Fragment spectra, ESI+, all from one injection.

{"SpectrumId": "F1", "SelectedIonMz": 325.2725, "PrecursorCharge": "1+", "msms": [[67.054, 58, "C5H7+"], [69.069, 28, "C5H9+"], [71.085, 18, "C5H11+"], [79.054, 26, "C6H7+"], [81.069, 94, "C6H9+"], [83.085, 21, "C6H11+"], [85.101, 12, "C6H13+"], [91.054, 17, "C7H7+"], [93.069, 24, "C7H9+"], [95.085, 100, "C7H11+"], [97.064, 17, "C6H9O+"], [97.101, 13, "C7H13+"], [107.085, 24, "C8H11+"], [109.064, 13, "C7H9O+"], [109.101, 38, "C8H13+"], [119.085, 20, "C9H11+"], [121.101, 25, "C9H13+"], [123.116, 16, "C9H15+"], [133.101, 13, "C10H13+"], [145.100, 14, "C11H13+"], [161.132, 12, "C12H17+"], [271.241, 12, "C20H31+ (3 H2O lost)"], [289.179, 30], [289.198, 23], [289.251, 12, "C20H33O+ (2 H2O lost)"], [307.189, 15], [307.209, 18], [307.262, 66, "C20H35O2+ (H2O lost)"]]}
Ion formula C20H37O3+; adduct and structure open. Elutes at 2.0 min. CE 35.

{"SpectrumId": "F2", "SelectedIonMz": 426.2998, "PrecursorCharge": "1+", "msms": [[67.054, 3, "C5H7+"], [69.069, 1, "C5H9+"], [79.054, 3, "C6H7+"], [81.069, 5, "C6H9+"], [83.085, 2, "C6H11+"], [86.096, 3], [91.054, 2, "C7H7+"], [93.069, 6, "C7H9+"], [95.085, 4, "C7H11+"], [105.069, 2, "C8H9+"], [107.085, 3, "C8H11+"], [109.101, 2, "C8H13+"], [120.080, 100, "C8H10N+"], [121.101, 3, "C9H13+"], [131.048, 3, "C9H7O+"], [131.085, 2, "C10H11+"], [132.101, 2], [135.116, 2, "C10H15+"], [145.100, 2, "C11H13+"], [149.132, 3, "C11H17+"], [163.147, 2, "C12H19+"], [166.086, 68, "C9H12NO2+"], [177.163, 2, "C13H21+"], [243.210, 5, "C18H27+"], [261.220, 7, "C18H29O+"], [380.295, 3], [408.275, 2], [408.311, 1]]}
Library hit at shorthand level: FA 18:3 amide of phenylalanine | C27H39NO3 | [M+H]+. (N-acyl amide). Elutes at 2.0 min. CE 35.

{"SpectrumId": "F3", "SelectedIonMz": 345.2084, "PrecursorCharge": "1+", "msms": [[67.054, 68, "C5H7+"], [69.070, 35, "C5H9+"], [71.085, 42, "C5H11+"], [79.054, 65, "C6H7+"], [81.069, 81, "C6H9+"], [83.085, 30, "C6H11+"], [91.054, 41, "C7H7+"], [93.069, 60, "C7H9+"], [95.085, 69, "C7H11+"], [97.010, 34, "C5H5S+"], [97.101, 22, "C7H13+"], [99.026, 27, "C5H7S+"], [99.080, 30, "C6H11O+"], [105.069, 27, "C8H9+"], [107.085, 46, "C8H11+"], [109.101, 33, "C8H13+"], [111.026, 24, "C6H7S+"], [119.085, 23, "C9H11+"], [121.101, 30, "C9H13+"], [123.080, 24, "C8H11O+"], [131.085, 35, "C10H11+"], [133.101, 38, "C10H13+"], [145.100, 21, "C11H13+"], [147.116, 25, "C11H15+"], [291.194, 66, "C18H27O3+ (H6OS lost)"], [309.187, 42, "C18H29O2S+ (2 H2O lost)"], [327.198, 100, "C18H31O3S+ (H2O lost)"], [345.211, 24, "C18H33O4S+ (precursor)"]]}
Tentative composition C18H33O4S+. This ion alone may not settle the call. Elutes at 2.1 min. CE 35.

{"SpectrumId": "F4", "SelectedIonMz": 212.1637, "PrecursorCharge": "1+", "msms": [[55.054, 41, "C4H7+"], [57.070, 66, "C4H9+"], [67.054, 12, "C5H7+"], [69.069, 38, "C5H9+"], [71.085, 87, "C5H11+"], [74.096, 14, "C4H12N+"], [79.054, 21, "C6H7+"], [81.069, 22, "C6H9+"], [83.085, 20, "C6H11+"], [88.111, 33, "C5H14N+"], [93.070, 13, "C7H9+"], [95.085, 8, "C7H11+"], [96.080, 8, "C6H10N+"], [97.064, 8, "C6H9O+"], [99.080, 22, "C6H11O+"], [107.085, 11, "C8H11+"], [110.096, 36, "C7H12N+"], [111.080, 13, "C7H11O+"], [124.075, 8, "C7H10NO+ (C5H12O lost)"], [124.111, 14, "C8H14N+ (C4H8O2 lost)"], [125.059, 8, "C7H9O2+ (C5H13N lost)"], [138.091, 21, "C8H12NO+ (C4H10O lost)"], [156.101, 31, "C8H14NO2+ (C4H8 lost)"], [170.117, 22, "C9H16NO2+ (C3H6 lost)"], [184.169, 100, "C11H22NO+ (CO lost)"], [194.153, 8, "C12H20NO+ (H2O lost)"], [197.132, 9], [212.164, 48, "C12H22NO2+ (precursor)"]]}
Ion formula C12H22NO2+; adduct and structure open. Elutes at 2.1 min. CE 35.

{"SpectrumId": "F5", "SelectedIonMz": 361.2938, "PrecursorCharge": "1+", "msms": [[67.054, 44, "C5H7+"], [69.069, 22, "C5H9+"], [79.054, 15, "C6H7+"], [81.069, 77, "C6H9+"], [83.085, 17, "C6H11+"], [85.101, 10, "C6H13+"], [91.054, 8, "C7H7+"], [93.069, 19, "C7H9+"], [95.085, 74, "C7H11+"], [97.064, 7, "C6H9O+"], [105.069, 7, "C8H9+"], [107.085, 10, "C8H11+"], [109.101, 34, "C8H13+"], [113.095, 7, "C7H13O+"], [119.085, 7, "C9H11+"], [121.100, 10, "C9H13+"], [123.116, 19, "C9H15+"], [131.085, 8, "C10H11+"], [133.100, 8, "C10H13+"], [135.116, 9, "C10H15+"], [137.132, 8, "C10H17+"], [149.132, 10, "C11H17+"], [161.132, 8, "C12H17+"], [179.142, 7, "C12H19O+"], [279.231, 19, "C18H31O2+ (C2H10O3 lost)"], [289.251, 16, "C20H33O+ (H8O4 lost)"], [307.262, 100, "C20H35O2+ (3 H2O lost)"], [325.272, 10, "C20H37O3+ (2 H2O lost)"]]}
Likely formula C20H40O5 ([M+H]+, ion C20H41O5+). Likely class: Prenol lipids. Elutes at 2.0 min. CE 35.

{"SpectrumId": "F6", "SelectedIonMz": 251.1998, "PrecursorCharge": "1+", "msms": [[55.054, 8, "C4H7+"], [57.033, 5, "C3H5O+"], [59.049, 100, "C3H7O+"], [67.054, 36, "C5H7+"], [69.069, 4], [71.049, 3], [79.054, 8, "C6H7+"], [81.069, 31, "C6H9+"], [83.085, 4], [91.054, 5, "C7H7+"], [93.069, 11, "C7H9+"], [95.085, 25, "C7H11+"], [98.984, 7], [105.069, 3], [107.085, 8, "C8H11+"], [109.101, 14, "C8H13+"], [117.090, 4, "C6H13O2+"], [119.085, 4], [121.101, 8, "C9H13+"], [123.116, 7, "C9H15+"], [131.085, 4, "C10H11+"], [133.101, 4, "C10H13+"], [135.116, 7, "C10H15+"], [145.100, 3], [149.095, 4], [215.178, 4, "C16H23+ (2 H2O lost)"], [233.164, 5], [251.200, 6, "C16H27O2+ (precursor)"]]}
Ion formula C16H27O2+; adduct and structure open. Likely class: Fatty Acyls. Elutes at 2.0 min. CE 35.

{"SpectrumId": "F7", "SelectedIonMz": 241.1787, "PrecursorCharge": "1+", "msms": [[55.054, 35, "C4H7+"], [57.070, 18, "C4H9+"], [67.054, 53, "C5H7+"], [69.033, 10, "C4H5O+"], [69.069, 22, "C5H9+"], [71.049, 14, "C4H7O+"], [71.085, 22, "C5H11+"], [79.054, 39, "C6H7+"], [81.069, 96, "C6H9+"], [83.049, 9, "C5H7O+"], [83.085, 19, "C6H11+"], [85.064, 12, "C5H9O+"], [91.054, 13, "C7H7+"], [93.069, 45, "C7H9+"], [95.085, 84, "C7H11+"], [97.101, 8, "C7H13+"], [99.080, 8, "C6H11O+"], [107.085, 39, "C8H11+"], [109.101, 17, "C8H13+"], [111.044, 14], [121.101, 56, "C9H13+"], [123.116, 14, "C9H15+"], [129.054, 12], [135.116, 9, "C10H15+"], [163.147, 100, "C12H19+ (C2H6O3 lost)"], [181.158, 32], [187.147, 12, "C14H19+ (3 H2O lost)"], [241.179, 9, "C14H25O3+ (precursor)"]]}
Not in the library, but it fragments like FA 18:2;O offset by -56.0626 = -C4H8. 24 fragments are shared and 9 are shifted. Ion C14H25O3+, neutral C14H24O3. Treat the relationship as a lead only. Elutes at 2.1 min. CE 35.

{"SpectrumId": "F8", "SelectedIonMz": 300.2160, "PrecursorCharge": "1+", "msms": [[57.070, 41, "C4H9+"], [67.054, 45, "C5H7+"], [69.069, 79, "C5H9+"], [70.073, 25], [74.096, 60, "C4H12N+"], [81.069, 71, "C6H9+"], [83.049, 29, "C5H7O+"], [83.085, 60, "C6H11+"], [84.088, 26], [93.069, 31, "C7H9+"], [95.085, 47, "C7H11+"], [96.088, 24], [97.101, 45, "C7H13+"], [105.069, 23, "C8H9+"], [107.085, 28, "C8H11+"], [109.101, 27, "C8H13+"], [111.043, 58, "C6H7O2+"], [121.100, 31, "C9H13+"], [134.104, 24], [135.116, 23, "C10H15+"], [163.111, 24, "C11H15O+"], [167.106, 25, "C10H15O2+"], [181.122, 41, "C11H17O2+"], [191.106, 41], [209.117, 27], [227.127, 28, "C12H19O4+ (C4H11N lost)"], [246.229, 38], [282.205, 100, "C16H28NO3+ (H2O lost)"]]}
Ion formula C16H30NO4+; adduct and structure open. Elutes at 2.0 min. CE 35.

{"SpectrumId": "F9", "SelectedIonMz": 337.2356, "PrecursorCharge": "1+", "msms": [[67.054, 16, "C5H7+"], [69.069, 11, "C5H9+"], [71.085, 9, "C5H11+"], [79.054, 17, "C6H7+"], [81.069, 24, "C6H9+"], [83.085, 10, "C6H11+"], [91.054, 16, "C7H7+"], [93.069, 21, "C7H9+"], [95.049, 9, "C6H7O+"], [95.085, 12, "C7H11+"], [105.069, 14, "C8H9+"], [107.085, 20, "C8H11+"], [109.100, 14, "C8H13+"], [119.085, 15, "C9H11+"], [121.064, 9, "C8H9O+"], [121.101, 21, "C9H13+"], [131.085, 12, "C10H11+"], [133.100, 17, "C10H13+"], [145.101, 13, "C11H13+"], [151.111, 13, "C10H15O+"], [159.116, 11, "C12H15+"], [191.117, 22], [235.143, 10], [301.215, 38, "C20H29O2+ (2 H2O lost)"], [319.201, 23], [319.226, 25, "C20H31O3+ (H2O lost)"], [319.244, 27], [337.234, 100, "C20H33O4+ (precursor)"]]}
Ion formula C20H33O4+; adduct and structure open. Elutes at 2.0 min. CE 35.

{"SpectrumId": "F10", "SelectedIonMz": 428.3149, "PrecursorCharge": "1+", "msms": [[67.054, 5, "C5H7+"], [69.070, 2], [79.054, 2], [81.069, 8, "C6H9+"], [86.096, 2], [91.054, 2], [93.070, 2], [95.085, 6, "C7H11+"], [97.101, 2], [103.054, 2], [107.085, 3], [109.101, 4, "C8H13+"], [120.080, 100, "C8H10N+"], [121.083, 2], [121.101, 2], [123.116, 2], [131.049, 3], [149.059, 2], [166.086, 71, "C9H12NO2+"], [245.225, 3], [256.169, 4, "C17H22NO+"], [263.236, 2], [294.206, 2], [310.179, 2], [328.191, 1], [382.311, 5], [410.267, 3], [428.313, 2, "C27H42NO3+ (precursor)"]]}
Likely formula C27H41NO3 ([M+H]+, ion C27H42NO3+). Likely class: Carboxylic acids and derivatives. Elutes at 2.0 min. CE 35.

{"SpectrumId": "F11", "SelectedIonMz": 354.2632, "PrecursorCharge": "1+", "msms": [[67.054, 8, "C5H7+"], [69.069, 6, "C5H9+"], [71.085, 7, "C5H11+"], [79.054, 5, "C6H7+"], [81.069, 9, "C6H9+"], [83.085, 4], [91.054, 3], [93.069, 7, "C7H9+"], [95.049, 6, "C6H7O+"], [95.085, 7, "C7H11+"], [97.101, 4], [99.080, 4], [100.075, 7, "C5H10NO+"], [105.069, 4, "C8H9+"], [107.085, 5, "C8H11+"], [119.085, 3], [133.101, 4, "C10H13+"], [135.116, 3], [147.116, 3], [151.111, 14, "C10H15O+"], [165.127, 7, "C11H17O+"], [277.215, 26, "C18H29O2+ (C2H7NO2 lost)"], [293.210, 8, "C18H29O3+ (C2H7NO lost)"], [294.242, 6, "C18H32NO2+ (C2H4O2 lost)"], [295.226, 100, "C18H31O3+ (C2H5NO lost)"], [336.220, 3], [336.252, 4, "C20H34NO3+ (H2O lost)"], [354.263, 4, "C20H36NO4+ (precursor)"]]}
Ion formula C20H36NO4+; adduct and structure open. Elutes at 2.0 min. CE 35.

{"SpectrumId": "F12", "SelectedIonMz": 306.2050, "PrecursorCharge": "1+", "msms": [[106.064, 2], [107.072, 3], [118.064, 2], [120.080, 5, "C8H10N+"], [121.088, 2], [130.064, 5, "C9H8N+"], [131.072, 7], [132.080, 4, "C9H10N+"], [134.096, 7, "C9H12N+"], [144.080, 2], [145.088, 5], [146.096, 8, "C10H12N+"], [158.096, 3], [160.111, 2], [162.090, 5, "C10H12NO+"], [171.103, 2], [172.111, 4, "C12H14N+"], [176.106, 2], [190.121, 2], [206.117, 3], [218.117, 3], [242.189, 3], [260.200, 7, "C17H26NO+ (CH2O2 lost)"], [260.236, 2], [270.184, 7, "C18H24NO+ (2 H2O lost)"], [288.195, 91, "C18H26NO2+ (H2O lost)"], [288.231, 10], [306.205, 100, "C18H28NO3+ (precursor)"]]}
Ion formula C18H28NO3+; adduct and structure open. Elutes at 2.1 min. CE 35.

{"SpectrumId": "F13", "SelectedIonMz": 329.2312, "PrecursorCharge": "1+", "msms": [[67.054, 48, "C5H7+"], [69.070, 33, "C5H9+"], [79.054, 34, "C6H7+"], [81.069, 65, "C6H9+"], [83.049, 20, "C5H7O+"], [83.085, 32, "C6H11+"], [91.054, 32, "C7H7+"], [93.069, 48, "C7H9+"], [95.085, 89, "C7H11+"], [97.101, 22, "C7H13+"], [98.984, 81], [99.080, 22, "C6H11O+"], [105.069, 27, "C8H9+"], [107.085, 37, "C8H11+"], [109.101, 42, "C8H13+"], [111.080, 23, "C7H11O+"], [119.085, 37, "C9H11+"], [121.101, 37, "C9H13+"], [125.095, 35, "C8H13O+"], [131.085, 26, "C10H11+"], [133.101, 24, "C10H13+"], [137.096, 27, "C9H13O+"], [139.111, 26, "C9H15O+"], [151.111, 40, "C10H15O+"], [211.132, 23, "C12H19O3+"], [275.200, 81, "C18H27O2+ (3 H2O lost)"], [293.210, 100, "C18H29O3+ (2 H2O lost)"], [311.203, 21]]}
Ion formula C18H33O5+; adduct and structure open. Elutes at 1.9 min. CE 35.

{"SpectrumId": "F14", "SelectedIonMz": 378.2998, "PrecursorCharge": "1+", "msms": [[67.054, 9, "C5H7+"], [72.080, 71, "C4H10N+"], [79.054, 6, "C6H7+"], [81.069, 13, "C6H9+"], [91.054, 5, "C7H7+"], [93.069, 12, "C7H9+"], [95.085, 12, "C7H11+"], [100.075, 100, "C5H10NO+"], [101.059, 6, "C5H9O2+"], [105.069, 4, "C8H9+"], [107.085, 8, "C8H11+"], [109.101, 6, "C8H13+"], [117.069, 5, "C9H9+"], [118.086, 71, "C5H12NO2+"], [119.085, 6, "C9H11+"], [121.101, 11, "C9H13+"], [131.085, 5, "C10H11+"], [135.116, 4], [163.148, 4], [173.132, 4], [243.210, 6, "C18H27+"], [261.220, 12, "C18H29O+"], [332.294, 8, "C22H38NO+ (CH2O2 lost)"], [342.279, 6], [360.215, 4], [360.252, 7], [360.289, 21, "C23H38NO2+ (H2O lost)"], [378.300, 19, "C23H40NO3+ (precursor)"]]}
Level 4: C23H39NO3 | [M+H]+. Elutes at 2.0 min. CE 35.

{"SpectrumId": "F15", "SelectedIonMz": 195.1373, "PrecursorCharge": "1+", "msms": [[55.054, 31, "C4H7+"], [57.033, 6, "C3H5O+"], [67.054, 69, "C5H7+"], [69.069, 22, "C5H9+"], [71.049, 6, "C4H7O+"], [79.054, 48, "C6H7+"], [81.033, 11, "C5H5O+"], [81.069, 100, "C6H9+"], [83.049, 9, "C5H7O+"], [83.085, 9, "C6H11+"], [89.059, 10], [91.054, 37, "C7H7+"], [93.069, 47, "C7H9+"], [95.049, 11, "C6H7O+"], [95.085, 25, "C7H11+"], [97.064, 8, "C6H9O+ (C6H10O lost)"], [105.069, 13, "C8H9+ (C4H10O2 lost)"], [107.085, 27, "C8H11+ (C4H8O2 lost)"], [109.064, 5, "C7H9O+ (C5H10O lost)"], [111.080, 6, "C7H11O+ (C5H8O lost)"], [117.069, 11, "C9H9+ (C3H10O2 lost)"], [121.101, 7, "C9H13+ (C3H6O2 lost)"], [131.085, 12, "C10H11+ (C2H8O2 lost)"], [133.101, 21, "C10H13+ (C2H6O2 lost)"], [135.116, 18, "C10H15+ (C2H4O2 lost)"], [149.132, 12, "C11H17+ (CH2O2 lost)"], [159.116, 10, "C12H15+ (2 H2O lost)"], [177.127, 5, "C12H17O+ (H2O lost)"]]}
Ion formula C12H19O2+; adduct and structure open. Elutes at 2.0 min. CE 35.

{"SpectrumId": "F16", "SelectedIonMz": 292.1898, "PrecursorCharge": "1+", "msms": [[67.054, 1], [79.054, 3], [105.069, 100, "C8H9+"], [107.085, 2], [119.085, 1], [120.080, 1], [122.096, 10, "C8H12N+"], [125.095, 1], [246.184, 1], [274.179, 11, "C17H24NO2+ (H2O lost)"], [292.191, 3, "C17H26NO3+ (precursor)"]]}
Likely formula C17H25NO3 ([M+H]+, ion C17H26NO3+). Likely class: Fatty Acyls. Elutes at 2.0 min. CE 35.
Chance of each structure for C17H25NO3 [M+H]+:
  0.21 9-oxo-9-(2-phenylethylamino)nonanoic acid, O=C(O)CCCCCCCC(=O)NCCc1ccccc1 (in silico)
  0.05 9-hydroxy-8-oxo-N-(2-phenylethyl)nonanamide, O=C(CO)CCCCCCC(=O)NCCc1ccccc1
  0.74 something else

{"SpectrumId": "F17", "SelectedIonMz": 366.2998, "PrecursorCharge": "1+", "msms": [[67.054, 20, "C5H7+"], [69.070, 6, "C5H9+"], [79.054, 7, "C6H7+"], [81.069, 25, "C6H9+"], [86.060, 74], [86.096, 100, "C5H12N+"], [87.044, 8], [91.054, 7, "C7H7+"], [93.069, 8, "C7H9+"], [95.085, 23, "C7H11+"], [97.064, 4, "C6H9O+"], [104.070, 26], [105.070, 4, "C8H9+"], [107.085, 5, "C8H11+"], [109.100, 9, "C8H13+"], [119.085, 6, "C9H11+"], [132.101, 77, "C6H14NO2+"], [133.100, 6, "C10H13+"], [135.116, 6, "C10H15+"], [161.132, 4, "C12H17+"], [217.194, 6, "C16H25+"], [235.205, 5, "C16H27O+"], [320.294, 8, "C21H38NO+ (CH2O2 lost)"], [330.205, 4], [330.241, 5], [334.237, 4], [348.253, 9], [366.300, 17, "C22H40NO3+ (precursor)"]]}
Tentative: FA 16:2 amide of leucine (C22H39NO3, [M+H]+). The chain is known only by its carbons and double bonds. (N-acyl amide). Elutes at 2.0 min. CE 35.

{"SpectrumId": "F18", "SelectedIonMz": 290.2103, "PrecursorCharge": "1+", "msms": [[107.072, 1], [118.064, 11, "C8H8N+"], [119.072, 1], [130.064, 2, "C9H8N+"], [132.080, 5, "C9H10N+"], [133.088, 2], [144.080, 1], [146.096, 8, "C10H12N+"], [158.096, 1], [159.103, 1], [160.111, 3, "C11H14N+"], [162.127, 1], [172.111, 1], [173.119, 1], [174.127, 2, "C12H16N+"], [188.142, 2, "C13H18N+"], [190.121, 1], [200.143, 1], [202.158, 1], [230.190, 1], [244.205, 7, "C17H26N+ (CH2O2 lost)"], [272.164, 1], [272.200, 37, "C18H26NO+ (H2O lost)"], [290.210, 100, "C18H28NO2+ (precursor)"]]}
Ion formula C18H28NO2+; adduct and structure open. Elutes at 2.1 min. CE 35.

{"SpectrumId": "F19", "SelectedIonMz": 296.2207, "PrecursorCharge": "1+", "msms": [[67.054, 5, "C5H7+"], [69.070, 2], [71.085, 5, "C5H11+"], [79.054, 3], [81.069, 7, "C6H9+"], [83.085, 3], [84.044, 2], [91.054, 2], [93.069, 4, "C7H9+"], [95.085, 6, "C7H11+"], [98.060, 5, "C5H8NO+"], [105.069, 2], [107.085, 3], [109.101, 2], [110.060, 6, "C6H8NO+"], [121.101, 3], [140.106, 3], [145.101, 2], [166.122, 3], [180.137, 2], [190.122, 4], [208.132, 6, "C12H18NO2+ (C5H12O lost)"], [236.200, 3], [250.216, 7, "C16H28NO+ (CH2O2 lost)"], [254.210, 2], [278.175, 2], [278.211, 100, "C17H28NO2+ (H2O lost)"], [296.221, 82, "C17H30NO3+ (precursor)"]]}
Likely formula C17H29NO3 ([M+H]+, ion C17H30NO3+). Elutes at 2.1 min. CE 35.

{"SpectrumId": "F20", "SelectedIonMz": 213.1476, "PrecursorCharge": "1+", "msms": [[55.054, 33, "C4H7+"], [57.033, 12, "C3H5O+"], [57.070, 7, "C4H9+"], [67.054, 69, "C5H7+"], [69.070, 21, "C5H9+"], [71.085, 5, "C5H11+"], [79.054, 43, "C6H7+"], [81.069, 100, "C6H9+"], [83.049, 8, "C5H7O+"], [83.085, 20, "C6H11+"], [91.054, 25, "C7H7+"], [93.069, 64, "C7H9+"], [95.049, 11, "C6H7O+"], [95.085, 27, "C7H11+"], [97.064, 12, "C6H9O+"], [105.069, 9, "C8H9+"], [107.085, 34, "C8H11+"], [109.064, 6, "C7H9O+"], [111.080, 9, "C7H11O+"], [117.069, 8, "C9H9+ (C3H12O3 lost)"], [121.101, 14, "C9H13+ (C3H8O3 lost)"], [131.085, 14, "C10H11+ (C2H10O3 lost)"], [133.101, 19, "C10H13+ (C2H8O3 lost)"], [135.116, 19, "C10H15+ (C2H6O3 lost)"], [149.132, 30, "C11H17+ (CH2O2 + H2O lost)"], [159.116, 15, "C12H15+ (3 H2O lost)"], [177.127, 8, "C12H17O+ (2 H2O lost)"], [195.137, 9, "C12H19O2+ (H2O lost)"]]}
Ion formula C12H21O3+; adduct and structure open. Elutes at 2.1 min. CE 35.

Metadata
Source: Homo sapiens
Mass spectrometer: Obitrap ID-X Tribrid
Study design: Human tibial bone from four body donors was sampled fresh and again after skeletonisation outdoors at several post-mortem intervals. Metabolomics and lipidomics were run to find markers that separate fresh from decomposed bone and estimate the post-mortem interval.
Time: 872 days post-mortem
Clinical group: deceased body donor
Material: tibial bone
Decomposition stage: Skeletonised
Method: HILIC, positive ESI, metabolomics
Dataset: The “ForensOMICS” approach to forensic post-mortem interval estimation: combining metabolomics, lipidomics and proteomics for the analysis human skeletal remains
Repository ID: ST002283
